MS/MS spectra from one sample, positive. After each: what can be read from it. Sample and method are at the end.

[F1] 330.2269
TALL, over 30%: 116.0706 [C5H10NO2+]	330.2273 [C17H32NO5+ precursor] | MEDIUM, 5 to 30%: 86.0601 [C4H8NO+] | SHORT, up to 5%: 56.0500	117.0742
-> Tentative composition C17H32NO5+. Estimated probability 0.86. tR 3.4 min.

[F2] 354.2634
TALL, over 30%: 89.0598	73.0287 [C3H5O2+]	133.0858 | MEDIUM, 5 to 30%: 318.2062	95.0856 [C7H11+]	294.2417 [C18H32NO2+ (C2H4O2 lost)]	81.0701 [C6H9+]	308.8988	119.0856 [C9H11+]	242.1758 [C13H24NO3+ (C7H12O lost)]	87.0442 [C4H7O2+]	67.0545 [C5H7+]	105.0699 [C8H9+]	95.0495 [C6H7O+]
-> Ion C20H36NO4+, likely [M+NH4]+ of C20H32O4; structure open. Estimated probability 0.73. tR 3.4 min.

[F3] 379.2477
TALL, over 30%: 107.0855 [C8H11+]	131.0856 [C10H11+]	159.1169 [C12H15+]	93.0699 [C7H9+]	79.0544 [C6H7+]	119.0856 [C9H11+]	91.0542 [C7H7+]	145.1012 [C11H13+]	123.0805 [C8H11O+]	81.0700 [C6H9+]	95.0856 [C7H11+]	105.0699 [C8H9+]	157.1013 [C12H13+]	67.0546 [C5H7+]
-> The ion is C22H35O5+. Another ion of the same compound would help confirm this. Estimated probability 0.97. tR 3.4 min.

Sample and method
Source given for the study: environmental samples
MS platform: Q Exactive
Preparation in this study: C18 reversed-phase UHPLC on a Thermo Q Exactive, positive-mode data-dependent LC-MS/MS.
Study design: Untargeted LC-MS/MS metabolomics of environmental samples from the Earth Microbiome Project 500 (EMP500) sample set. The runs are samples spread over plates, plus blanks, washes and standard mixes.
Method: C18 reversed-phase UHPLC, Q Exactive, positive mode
Data set: EMP 500 Metabolomics
Keywords: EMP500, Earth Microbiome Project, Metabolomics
